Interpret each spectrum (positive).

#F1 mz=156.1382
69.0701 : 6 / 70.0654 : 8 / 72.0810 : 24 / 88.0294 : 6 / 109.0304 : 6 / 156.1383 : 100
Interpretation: Likely formula C9H17NO ([M+H]+, ion C9H18NO+). Estimated probability 0.90. tR 11.7 min.
Peaks:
  69.0701 C5H9+
  70.0654 C4H8N+
  72.0810 C4H10N+
  156.1383 C9H18NO+ precursor

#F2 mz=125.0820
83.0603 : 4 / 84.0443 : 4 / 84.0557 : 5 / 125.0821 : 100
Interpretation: The ion is C5H9N4+. Estimated probability 1.00. tR 10.9 min.
Peaks:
  83.0603 C4H7N2+
  84.0557 C3H6N3+
  125.0821 C5H9N4+ precursor

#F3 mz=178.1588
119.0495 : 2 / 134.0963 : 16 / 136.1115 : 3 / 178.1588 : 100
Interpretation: Likely formula C12H19N ([M+H]+, ion C12H20N+). Estimated probability 0.93. tR 11.7 min.
Peaks:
  134.0963 C9H12N+
  136.1115 C9H14N+
  178.1588 C12H20N+ precursor
Ranked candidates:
  9% triethyl(phenyl)azanium, CC[N+](CC)(CC)c1ccccc1 as [M]+
  6% 2,2-dimethyl-4-propan-2-ylidene-5-prop-1-en-2-yl-3H-pyrrole, C=C(C)C1=NC(C)(C)CC1=C(C)C as [M+H]+
  85% something else

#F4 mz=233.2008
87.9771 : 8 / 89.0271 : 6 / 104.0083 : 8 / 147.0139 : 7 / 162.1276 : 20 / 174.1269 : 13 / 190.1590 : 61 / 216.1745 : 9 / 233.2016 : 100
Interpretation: Likely formula C15H24N2 ([M+H]+, ion C15H25N2+). Estimated probability 0.87. tR 11.7 min.
Peaks:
  162.1276 C11H16N+
  174.1269 C12H16N+
  190.1590 C13H20N+
  216.1745 C15H22N+
  233.2016 C15H25N2+ precursor

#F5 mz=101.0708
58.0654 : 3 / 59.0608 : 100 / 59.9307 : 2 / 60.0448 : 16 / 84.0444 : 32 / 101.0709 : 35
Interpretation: Likely formula C4H8N2O ([M+H]+, ion C4H9N2O+). Class: Carboxylic acids and derivatives. Estimated probability 0.80. tR 11.8 min.
Peaks:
  59.0608 C2H7N2+
  60.0448 C2H6NO+
  84.0444 C4H6NO+
  101.0709 C4H9N2O+ precursor
Ranked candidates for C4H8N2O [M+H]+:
  20% N-(1-aminoethylidene)acetamide, CC(=O)N=C(C)N
  5% N-(methyliminomethyl)acetamide, CN=CNC(C)=O
  75% something else

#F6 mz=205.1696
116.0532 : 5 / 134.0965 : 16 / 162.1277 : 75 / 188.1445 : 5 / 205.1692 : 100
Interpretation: Likely formula C13H20N2 ([M+H]+, ion C13H21N2+). Estimated probability 0.97. tR 11.7 min.
Peaks:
  134.0965 C9H12N+
  162.1277 C11H16N+
  205.1692 C13H21N2+ precursor

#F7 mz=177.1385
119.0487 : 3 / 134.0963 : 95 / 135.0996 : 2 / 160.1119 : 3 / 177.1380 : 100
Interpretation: Likely formula C11H16N2 ([M+H]+, ion C11H17N2+). Estimated probability 0.90. tR 11.7 min.
Peaks:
  134.0963 C9H12N+
  177.1380 C11H17N2+ precursor
Ranked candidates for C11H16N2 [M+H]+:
  20% 1-(3-Methylphenyl)piperazine, Cc1cccc(N2CCNCC2)c1
  5% 1-(4-methylphenyl)piperazine, Cc1ccc(N2CCNCC2)cc1
  3% Ortho-Methylphenylpiperazine, Cc1ccccc1N1CCNCC1
  3% 1-methyl-3-phenylpiperazine, CN1CCNC(c2ccccc2)C1
  69% something else

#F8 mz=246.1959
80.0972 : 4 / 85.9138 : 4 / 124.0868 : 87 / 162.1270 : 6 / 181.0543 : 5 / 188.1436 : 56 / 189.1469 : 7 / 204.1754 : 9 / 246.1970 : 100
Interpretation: The ion is C15H24N3+. Another ion of the same compound would help confirm this. Estimated probability 0.92. tR 11.8 min.
Peaks:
  124.0868 C6H10N3+
  162.1270 C11H16N+
  188.1436 C13H18N+
  204.1754 C14H22N+
  246.1970 C15H24N3+ precursor

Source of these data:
Organism or sample type: Rattus
Acquired on: Q Exactive
Preparation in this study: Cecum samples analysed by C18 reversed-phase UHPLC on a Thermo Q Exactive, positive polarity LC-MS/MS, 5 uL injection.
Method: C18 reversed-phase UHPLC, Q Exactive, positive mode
Material: cecum
Study: SEED - Rat Cecum
Tags: SEED, CMI, rat, cecum
Accession: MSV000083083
